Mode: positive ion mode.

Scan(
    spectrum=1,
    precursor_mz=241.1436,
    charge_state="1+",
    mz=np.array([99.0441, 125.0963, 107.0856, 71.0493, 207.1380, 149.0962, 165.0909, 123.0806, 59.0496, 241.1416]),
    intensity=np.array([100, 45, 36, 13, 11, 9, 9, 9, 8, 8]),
    assignment=["C5H7O2+ (C8H14O2 lost)", "C8H13O+ (C5H8O3 lost)", "C8H11+ (C5H10O4 lost)", "C4H7O+ (C9H14O3 lost)", "", "C10H13O+ (C3H8O3 lost)", "C10H13O2+ (C3H8O2 lost)", "C8H11O+ (C5H10O3 lost)", "C3H7O+ (C10H14O3 lost)", "C13H21O4+ precursor"]
)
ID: Ion formula C13H21O4+; adduct and structure open. It comes off at 2.7 min.

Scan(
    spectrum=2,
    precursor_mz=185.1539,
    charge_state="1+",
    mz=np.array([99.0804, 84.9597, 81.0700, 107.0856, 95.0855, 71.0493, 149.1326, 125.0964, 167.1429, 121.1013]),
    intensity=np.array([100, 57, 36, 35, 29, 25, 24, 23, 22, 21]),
    assignment=["C6H11O+ (C5H10O lost)", "", "C6H9+ (C5H12O2 lost)", "C8H11+ (C3H10O2 lost)", "C7H11+ (C4H10O2 lost)", "C4H7O+ (C7H14O lost)", "C11H17+ (2 H2O lost)", "C8H13O+ (C3H8O lost)", "C11H19O+ (H2O lost)", "C9H13+ (C2H8O2 lost)"]
)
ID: C11H21O2+; most likely C11H20O2 as [M+H]+. No structure assigned. It comes off at 3.1 min.

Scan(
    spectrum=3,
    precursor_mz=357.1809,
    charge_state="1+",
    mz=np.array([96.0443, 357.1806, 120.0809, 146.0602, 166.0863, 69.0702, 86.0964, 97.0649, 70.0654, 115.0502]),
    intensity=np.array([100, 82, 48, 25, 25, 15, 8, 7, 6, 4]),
    assignment=["C5H6NO+", "C20H25N2O4+ precursor", "C8H10N+", "C9H8NO+", "C9H12NO2+ (C11H13NO2 lost)", "C5H9+", "C5H12N+", "C6H9O+", "C4H8N+", "C4H7N2O2+"]
)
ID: C20H25N2O4+; most likely C20H24N2O4 as [M+H]+. No structure assigned. Class: Carboxylic acids and derivatives. It comes off at 2.8 min.

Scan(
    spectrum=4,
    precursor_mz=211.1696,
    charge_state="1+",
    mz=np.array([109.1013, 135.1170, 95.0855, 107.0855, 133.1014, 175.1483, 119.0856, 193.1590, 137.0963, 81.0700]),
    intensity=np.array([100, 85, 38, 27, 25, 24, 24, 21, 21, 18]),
    assignment=["C8H13+ (C5H10O2 lost)", "C10H15+ (C3H8O2 lost)", "C7H11+ (C6H12O2 lost)", "C8H11+ (C5H12O2 lost)", "C10H13+ (C3H10O2 lost)", "C13H19+ (2 H2O lost)", "", "C13H21O+ (H2O lost)", "C9H13O+ (C4H10O lost)", "C6H9+ (C7H14O2 lost)"]
)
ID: Ion formula C13H23O2+; adduct and structure open. It comes off at 3.0 min.

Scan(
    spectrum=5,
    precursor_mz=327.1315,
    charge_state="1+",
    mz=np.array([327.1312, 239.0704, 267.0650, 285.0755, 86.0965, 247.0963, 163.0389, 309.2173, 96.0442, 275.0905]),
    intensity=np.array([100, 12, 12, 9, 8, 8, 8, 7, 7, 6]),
    assignment=["C16H20N2NaO4+ precursor", "C15H11O3+ (CH9N2NaO lost)", "", "", "C5H12N+", "C14H15O4+ (C2H5N2Na lost)", "C9H7O3+ (C7H13N2NaO lost)", "", "C5H6NO+", ""]
)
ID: C16H20N2NaO4+; most likely C16H20N2O4 as [M+Na]+. No structure assigned. Class: Indoles and derivatives. This ion alone may not settle the call. It comes off at 2.6 min.

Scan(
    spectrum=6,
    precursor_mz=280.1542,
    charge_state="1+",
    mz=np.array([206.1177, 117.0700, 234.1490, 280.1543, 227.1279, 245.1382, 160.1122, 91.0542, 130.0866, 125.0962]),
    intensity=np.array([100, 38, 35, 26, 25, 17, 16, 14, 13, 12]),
    assignment=["C12H16NO2+ (C3H6O2 lost)", "C9H9+ (C6H13NO4 lost)", "C14H20NO2+ (CH2O2 lost)", "C15H22NO4+ precursor", "C12H19O4+ (C3H3N lost)", "", "C11H14N+ (C4H8O4 lost)", "C7H7+ (C8H15NO4 lost)", "C6H12NO2+ (C9H10O2 lost)", "C8H13O+ (C7H9NO3 lost)"]
)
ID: Ion formula C15H22NO4+; adduct and structure open. Class: Carboxylic acids and derivatives. It comes off at 3.0 min.

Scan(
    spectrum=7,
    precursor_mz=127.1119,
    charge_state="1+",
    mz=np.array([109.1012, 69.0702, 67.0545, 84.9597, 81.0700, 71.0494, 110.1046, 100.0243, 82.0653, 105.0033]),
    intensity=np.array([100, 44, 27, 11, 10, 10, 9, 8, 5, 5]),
    assignment=["C8H13+ (H2O lost)", "C5H9+ (C3H6O lost)", "C5H7+ (C3H8O lost)", "", "C6H9+ (C2H6O lost)", "C4H7O+ (C4H8 lost)", "", "", "", ""]
)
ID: Ion formula C8H15O+; adduct and structure open. It comes off at 2.9 min.
Ranked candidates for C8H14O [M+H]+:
  sulcatone, CC(=O)CCC=C(C)C, p=0.17
  5-Octen-2-one, CCC=CCCC(C)=O, p=0.05
  5-Methyl-5-hepten-2-one, CC=C(C)CCC(C)=O, p=0.05
  other, p=0.73

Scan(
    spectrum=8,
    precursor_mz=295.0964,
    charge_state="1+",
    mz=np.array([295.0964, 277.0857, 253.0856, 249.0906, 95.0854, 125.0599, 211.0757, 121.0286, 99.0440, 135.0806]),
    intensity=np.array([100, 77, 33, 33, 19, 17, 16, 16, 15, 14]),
    assignment=["C18H15O4+ precursor", "C18H13O3+ (H2O lost)", "C16H13O3+ (C2H2O lost)", "C17H13O2+ (CH2O2 lost)", "", "C7H9O2+ (C11H6O2 lost)", "C14H11O2+ (C4H4O2 lost)", "C7H5O2+ (C11H10O2 lost)", "C5H7O2+ (C13H8O2 lost)", ""]
)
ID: Ion formula C18H15O4+; adduct and structure open. It comes off at 3.0 min.

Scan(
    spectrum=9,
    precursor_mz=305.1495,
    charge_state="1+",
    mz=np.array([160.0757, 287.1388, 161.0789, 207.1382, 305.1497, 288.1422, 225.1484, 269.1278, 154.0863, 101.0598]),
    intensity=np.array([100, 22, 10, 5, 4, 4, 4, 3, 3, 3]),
    assignment=["C10H10NO+ (C6H11NO3 lost)", "C16H19N2O3+ (H2O lost)", "", "C13H19O2+ (C3H2N2O2 lost)", "C16H21N2O4+ precursor", "", "", "", "", ""]
)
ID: C16H21N2O4+; most likely C16H20N2O4 as [M+H]+. No structure assigned. It comes off at 2.6 min.
Ranked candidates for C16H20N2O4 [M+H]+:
  O=C(O)CCCCC(=O)NCCc1c[nH]c2ccc(O)cc12 (in silico), p=0.20
  other, p=0.80

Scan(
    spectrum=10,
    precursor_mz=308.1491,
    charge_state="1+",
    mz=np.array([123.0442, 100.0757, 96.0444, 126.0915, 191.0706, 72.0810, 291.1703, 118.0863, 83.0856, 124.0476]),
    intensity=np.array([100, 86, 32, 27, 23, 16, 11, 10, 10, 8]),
    assignment=["C7H7O2+ (C9H15NO3 lost)", "C5H10NO+", "C5H6NO+", "C7H12NO+ (C9H10O4 lost)", "C11H11O3+ (C5H11NO2 lost)", "C4H10N+", "", "C5H12NO2+ (C11H10O3 lost)", "C6H11+", ""]
)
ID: Ion formula C16H22NO5+; adduct and structure open. It comes off at 2.9 min.

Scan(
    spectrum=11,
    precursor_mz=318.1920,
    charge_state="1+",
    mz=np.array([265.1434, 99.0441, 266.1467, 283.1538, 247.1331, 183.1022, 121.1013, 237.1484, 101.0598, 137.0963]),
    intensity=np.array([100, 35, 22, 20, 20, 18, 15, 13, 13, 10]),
    assignment=["C15H21O4+ (2 H2O + NH3 lost)", "C5H7O2+", "", "C15H23O5+ (H2O + NH3 lost)", "C15H19O3+ (H9NO3 lost)", "C10H15O3+ (C5H13NO3 lost)", "C9H13+ (C6H15NO6 lost)", "C14H21O3+ (CH7NO3 lost)", "C5H9O2+", "C9H13O+ (C6H15NO5 lost)"]
)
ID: C15H28NO6+; most likely C15H24O6 as [M+NH4]+. No structure assigned. It comes off at 2.8 min.

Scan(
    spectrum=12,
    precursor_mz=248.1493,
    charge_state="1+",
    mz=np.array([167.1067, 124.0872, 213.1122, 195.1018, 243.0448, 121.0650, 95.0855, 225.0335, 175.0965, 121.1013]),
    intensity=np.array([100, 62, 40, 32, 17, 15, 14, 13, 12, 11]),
    assignment=["C10H15O2+ (CH7NO3 lost)", "", "C11H17O4+ (H2O + NH3 lost)", "C11H15O3+ (2 H2O + NH3 lost)", "", "C8H9O+ (C3H13NO4 lost)", "C7H11+ (C4H11NO5 lost)", "", "C8H15O4+ (C3H7NO lost)", "C9H13+ (C2H9NO5 lost)"]
)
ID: C11H22NO5+; most likely C11H18O5 as [M+NH4]+. No structure assigned. It comes off at 2.9 min.
Ranked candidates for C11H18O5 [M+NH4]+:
  4-oxoundecanedioic acid, O=C(O)CCCCCCC(=O)CCC(=O)O (in silico), p=0.07
  5-oxoundecanedioic acid, O=C(O)CCCCCC(=O)CCCC(=O)O, p=0.04
  other, p=0.89

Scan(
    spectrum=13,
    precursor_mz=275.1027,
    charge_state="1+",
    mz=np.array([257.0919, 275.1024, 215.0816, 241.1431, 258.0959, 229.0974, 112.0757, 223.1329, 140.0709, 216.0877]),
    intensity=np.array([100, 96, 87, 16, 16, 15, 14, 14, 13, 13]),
    assignment=["C14H13N2O3+ (H2O lost)", "C14H15N2O4+ precursor", "C12H11N2O2+ (C2H4O2 lost)", "", "", "C13H13N2O2+ (CH2O2 lost)", "C6H10NO+ (C8H5NO3 lost)", "", "C7H10NO2+ (C7H5NO2 lost)", ""]
)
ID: C14H15N2O4+; most likely C14H14N2O4 as [M+H]+. No structure assigned. It comes off at 2.4 min.

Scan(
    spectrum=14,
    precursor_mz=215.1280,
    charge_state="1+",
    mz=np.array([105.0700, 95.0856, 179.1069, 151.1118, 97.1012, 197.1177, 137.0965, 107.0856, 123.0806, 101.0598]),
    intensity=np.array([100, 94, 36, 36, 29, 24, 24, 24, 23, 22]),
    assignment=["C8H9+ (C3H10O4 lost)", "C7H11+ (C4H8O4 lost)", "C11H15O2+ (2 H2O lost)", "C10H15O+ (CH2O2 + H2O lost)", "C7H13+ (C4H6O4 lost)", "C11H17O3+ (H2O lost)", "C9H13O+ (C2H6O3 lost)", "C8H11+ (C3H8O4 lost)", "C8H11O+ (C3H8O3 lost)", "C5H9O2+ (C6H10O2 lost)"]
)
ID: Ion formula C11H19O4+; adduct and structure open. May be an in-source fragment. It comes off at 2.5 min.

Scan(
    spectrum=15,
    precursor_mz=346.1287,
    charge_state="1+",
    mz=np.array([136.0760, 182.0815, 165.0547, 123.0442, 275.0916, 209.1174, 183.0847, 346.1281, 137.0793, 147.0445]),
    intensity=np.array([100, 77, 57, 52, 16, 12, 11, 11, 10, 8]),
    assignment=["C8H10NO+", "C9H12NO3+ (C9H8O3 lost)", "C9H9O3+ (C9H11NO3 lost)", "C7H7O2+", "C15H15O5+ (C3H5NO lost)", "C12H17O3+ (C6H3NO3 lost)", "", "C18H20NO6+ precursor", "", "C9H7O2+ (C9H13NO4 lost)"]
)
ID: Ion formula C18H20NO6+; adduct and structure open. It comes off at 2.6 min.

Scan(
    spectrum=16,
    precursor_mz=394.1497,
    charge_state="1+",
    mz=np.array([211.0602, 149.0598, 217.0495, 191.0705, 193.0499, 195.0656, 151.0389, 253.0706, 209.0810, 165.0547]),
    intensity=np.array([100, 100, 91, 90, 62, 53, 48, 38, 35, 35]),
    assignment=["C10H11O5+ (C9H13NO3 lost)", "C9H9O2+", "C12H9O4+ (C7H15NO4 lost)", "C11H11O3+", "C10H9O4+", "C10H11O4+ (C9H13NO4 lost)", "C8H7O3+", "C12H13O6+ (C7H11NO2 lost)", "C11H13O4+ (C8H11NO4 lost)", "C9H9O3+"]
)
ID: C19H24NO8+; most likely C19H20O8 as [M+NH4]+. No structure assigned. It comes off at 2.8 min.

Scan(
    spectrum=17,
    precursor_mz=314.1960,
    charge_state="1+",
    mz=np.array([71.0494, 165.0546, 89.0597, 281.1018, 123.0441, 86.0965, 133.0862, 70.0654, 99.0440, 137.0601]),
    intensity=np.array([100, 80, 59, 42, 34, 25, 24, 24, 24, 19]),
    assignment=["C4H7O+", "C9H9O3+ (C7H19NO2 lost)", "C4H9O2+", "", "C7H7O2+ (C9H21NO3 lost)", "", "C6H13O3+ (C10H15NO2 lost)", "", "C5H7O2+", "C8H9O2+ (C8H19NO3 lost)"]
)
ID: Ion formula C16H28NO5+; adduct and structure open. It comes off at 2.8 min.

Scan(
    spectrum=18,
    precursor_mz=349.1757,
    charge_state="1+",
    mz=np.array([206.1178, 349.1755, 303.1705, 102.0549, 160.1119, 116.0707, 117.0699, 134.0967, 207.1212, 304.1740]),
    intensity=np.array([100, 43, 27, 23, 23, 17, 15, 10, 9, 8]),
    assignment=["C12H16NO2+ (C6H9NO3 lost)", "C18H25N2O5+ precursor", "C17H23N2O3+ (CH2O2 lost)", "C4H8NO2+", "C11H14N+ (C7H11NO5 lost)", "C5H10NO2+", "C9H9+", "C9H12N+", "", ""]
)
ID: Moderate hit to Enalaprilat, CC(NC(CCc1ccccc1)C(=O)O)C(=O)N1CCCC1C(=O)O; C18H24N2O5 as [M+H]+. The formula is firmer than the structure. The isomer CC(NC(CCc1ccccc1)C(=O)O)C(=O)C1CCCN1C(=O)O fits about as well. Compound class: Organic acids and derivatives / Carboxylic acids and derivatives. It comes off at 2.4 min.

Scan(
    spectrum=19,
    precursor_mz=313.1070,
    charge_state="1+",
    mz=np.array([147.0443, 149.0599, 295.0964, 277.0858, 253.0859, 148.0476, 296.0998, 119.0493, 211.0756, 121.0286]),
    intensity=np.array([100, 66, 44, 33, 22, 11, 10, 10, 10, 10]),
    assignment=["C9H7O2+ (C9H10O3 lost)", "C9H9O2+ (C9H8O3 lost)", "C18H15O4+ (H2O lost)", "C18H13O3+ (2 H2O lost)", "C16H13O3+ (C2H4O2 lost)", "", "", "C8H7O+ (C10H10O4 lost)", "C14H11O2+ (C4H6O3 lost)", "C7H5O2+ (C11H12O3 lost)"]
)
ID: Ion formula C18H17O5+; adduct and structure open. It comes off at 3.0 min.

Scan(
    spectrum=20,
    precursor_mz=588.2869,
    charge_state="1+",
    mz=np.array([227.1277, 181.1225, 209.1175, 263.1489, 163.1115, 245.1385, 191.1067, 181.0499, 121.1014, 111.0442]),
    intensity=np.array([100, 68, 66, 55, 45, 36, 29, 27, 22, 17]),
    assignment=["C12H19O4+", "C11H17O2+", "C12H17O3+", "C12H23O6+", "C11H15O+", "C12H21O5+", "C12H15O2+", "C9H9O4+", "C9H13+", "C6H7O2+"]
)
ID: Ion formula C24H46NO15+; adduct and structure open. It comes off at 2.5 min.

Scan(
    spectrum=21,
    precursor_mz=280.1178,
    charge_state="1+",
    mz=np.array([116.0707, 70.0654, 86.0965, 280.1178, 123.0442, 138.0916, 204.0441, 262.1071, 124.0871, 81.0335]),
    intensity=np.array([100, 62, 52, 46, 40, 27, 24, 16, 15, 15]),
    assignment=["C5H10NO2+ (C9H8O3 lost)", "C4H8N+", "C5H12N+ (C9H6O5 lost)", "C14H18NO5+ precursor", "C7H7O2+ (C7H11NO3 lost)", "C8H12NO+ (C6H6O4 lost)", "", "C14H16NO4+ (H2O lost)", "", "C5H5O+ (C9H13NO4 lost)"]
)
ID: C14H18NO5+; most likely C14H17NO5 as [M+H]+. No structure assigned. Class: Carboxylic acids and derivatives. It comes off at 2.5 min.
Ranked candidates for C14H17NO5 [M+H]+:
  O=C(O)C1CCCN1C(=O)CCc1ccc(O)c(O)c1 (in silico), p=0.19
  other, p=0.81

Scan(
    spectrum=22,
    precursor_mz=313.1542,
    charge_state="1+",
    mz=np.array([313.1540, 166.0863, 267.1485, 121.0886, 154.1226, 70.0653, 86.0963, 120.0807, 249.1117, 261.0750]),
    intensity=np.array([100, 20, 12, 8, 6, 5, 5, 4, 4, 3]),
    assignment=["C18H21N2O3+ precursor", "C9H12NO2+ (C9H9NO lost)", "C17H19N2O+ (CH2O2 lost)", "C8H11N+•", "C9H16NO+ (C9H5NO2 lost)", "C4H8N+", "C5H12N+", "C8H10N+ (C10H11NO3 lost)", "", ""]
)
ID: C18H21N2O3+; most likely C18H20N2O3 as [M+H]+. No structure assigned. It comes off at 2.5 min.
Ranked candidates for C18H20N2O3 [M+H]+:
  Phe-Phe, NC(Cc1ccccc1)C(=O)NC(Cc1ccccc1)C(=O)O, p=0.21
  other, p=0.79

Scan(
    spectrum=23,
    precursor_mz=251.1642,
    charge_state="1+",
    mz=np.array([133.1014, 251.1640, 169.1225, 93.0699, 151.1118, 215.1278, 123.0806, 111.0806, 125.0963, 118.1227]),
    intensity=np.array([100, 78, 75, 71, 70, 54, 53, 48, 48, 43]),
    assignment=["C10H13+ (C5H10O3 lost)", "C15H23O3+ precursor", "C10H17O2+ (C5H6O lost)", "C7H9+ (C8H14O3 lost)", "C10H15O+ (C5H8O2 lost)", "", "C8H11O+ (C7H12O2 lost)", "C7H11O+ (C8H12O2 lost)", "C8H13O+ (C7H10O2 lost)", ""]
)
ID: Ion formula C15H23O3+; adduct and structure open. It comes off at 3.0 min.

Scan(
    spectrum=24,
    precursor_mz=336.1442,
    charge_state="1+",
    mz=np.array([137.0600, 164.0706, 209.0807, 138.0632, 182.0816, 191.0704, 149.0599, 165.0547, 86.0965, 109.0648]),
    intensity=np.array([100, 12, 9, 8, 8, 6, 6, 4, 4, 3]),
    assignment=["C8H9O2+ (C9H13NO4 lost)", "C9H10NO2+ (C8H12O4 lost)", "C11H13O4+ (C6H9NO2 lost)", "", "C9H12NO3+ (C8H10O3 lost)", "C11H11O3+ (C6H11NO3 lost)", "C9H9O2+ (C8H13NO4 lost)", "C9H9O3+ (C8H13NO3 lost)", "", ""]
)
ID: C17H22NO6+; most likely C17H21NO6 as [M+H]+. No structure assigned. It comes off at 2.9 min.

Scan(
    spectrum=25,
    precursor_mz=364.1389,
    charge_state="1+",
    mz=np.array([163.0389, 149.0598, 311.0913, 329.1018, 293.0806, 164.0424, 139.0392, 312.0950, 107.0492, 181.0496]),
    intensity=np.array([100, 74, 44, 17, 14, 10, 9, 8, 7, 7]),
    assignment=["C9H7O3+", "C9H9O2+", "C18H15O5+ (2 H2O + NH3 lost)", "C18H17O6+ (H2O + NH3 lost)", "C18H13O4+ (H9NO3 lost)", "", "C7H7O3+", "", "C7H7O+", "C9H9O4+ (C9H13NO3 lost)"]
)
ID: C18H22NO7+; most likely C18H18O7 as [M+NH4]+. No structure assigned. It comes off at 2.8 min.

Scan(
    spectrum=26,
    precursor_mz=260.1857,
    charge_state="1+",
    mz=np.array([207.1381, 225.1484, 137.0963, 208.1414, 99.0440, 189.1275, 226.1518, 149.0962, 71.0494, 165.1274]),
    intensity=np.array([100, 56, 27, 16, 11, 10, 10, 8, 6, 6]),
    assignment=["C13H19O2+ (2 H2O + NH3 lost)", "C13H21O3+ (H2O + NH3 lost)", "C9H13O+ (C4H13NO3 lost)", "", "C5H7O2+ (C8H19NO2 lost)", "C13H17O+ (H9NO3 lost)", "", "C10H13O+ (C3H13NO3 lost)", "C4H7O+ (C9H19NO3 lost)", "C11H17O+ (C2H9NO3 lost)"]
)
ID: C13H26NO4+; most likely C13H22O4 as [M+NH4]+. No structure assigned. It comes off at 3.0 min.

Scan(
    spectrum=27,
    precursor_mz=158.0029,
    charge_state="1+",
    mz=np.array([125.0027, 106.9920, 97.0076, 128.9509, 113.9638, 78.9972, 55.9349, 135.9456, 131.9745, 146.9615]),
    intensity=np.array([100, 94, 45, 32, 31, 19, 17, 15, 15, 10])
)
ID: No annotation. It comes off at 2.8 min.

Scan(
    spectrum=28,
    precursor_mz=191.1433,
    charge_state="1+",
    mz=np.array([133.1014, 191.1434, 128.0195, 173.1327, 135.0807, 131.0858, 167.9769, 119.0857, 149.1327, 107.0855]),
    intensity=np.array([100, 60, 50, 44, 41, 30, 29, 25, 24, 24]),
    assignment=["C10H13+ (C3H6O lost)", "C13H19O+ precursor", "", "C13H17+ (H2O lost)", "C9H11O+ (C4H8 lost)", "C10H11+ (C3H8O lost)", "", "C9H11+ (C4H8O lost)", "C11H17+ (C2H2O lost)", "C8H11+ (C5H8O lost)"]
)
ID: Ion formula C13H19O+; adduct and structure open. It comes off at 2.9 min.

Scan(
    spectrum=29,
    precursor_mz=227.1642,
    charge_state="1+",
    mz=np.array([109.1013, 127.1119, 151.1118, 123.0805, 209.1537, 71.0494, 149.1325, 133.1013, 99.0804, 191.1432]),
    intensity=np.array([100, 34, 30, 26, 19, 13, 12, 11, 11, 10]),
    assignment=["C8H13+ (C5H10O3 lost)", "C8H15O+ (C5H8O2 lost)", "C10H15O+ (C3H8O2 lost)", "C8H11O+ (C5H12O2 lost)", "C13H21O2+ (H2O lost)", "C4H7O+ (C9H16O2 lost)", "", "C10H13+ (C3H10O3 lost)", "", "C13H19O+ (2 H2O lost)"]
)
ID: Level 3: related to the [M+H]+ ion of 6-[(2Z)-pent-2-en-1-yl]oxan-2-one, CCC=CCC1CCCC(=O)O1, with +C3H6O (+58.0419 Da). Formula C13H22O3, [M+H]+. The formula is firmer than the structure. It comes off at 2.9 min.

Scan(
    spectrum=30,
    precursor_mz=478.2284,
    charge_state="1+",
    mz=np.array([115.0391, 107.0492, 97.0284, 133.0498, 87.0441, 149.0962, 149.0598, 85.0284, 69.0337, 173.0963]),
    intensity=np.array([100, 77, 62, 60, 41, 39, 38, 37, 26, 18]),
    assignment=["C5H7O3+", "C7H7O+", "C5H5O2+", "C5H9O4+", "C4H7O2+", "C10H13O+", "C9H9O2+", "C4H5O2+", "C4H5O+", "C12H13O+"]
)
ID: C21H32O11, [M+NH4]+, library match (level 2). SMILES CC(CCc1ccc(O)cc1)OC1OC(COC2OCC(O)(CO)C2O)C(O)C(O)C1O No standard was run, so an isomer is possible. Class: Fatty Acyls. It comes off at 2.5 min.

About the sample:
Species: Homo sapiens
Instrument: Q Exactive
Study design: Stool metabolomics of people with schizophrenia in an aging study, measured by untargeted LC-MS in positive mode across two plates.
Method: positive mode, Q Exactive
Clinical group: schizophrenia
Material: stool
Study: Schizophrenia and aging study
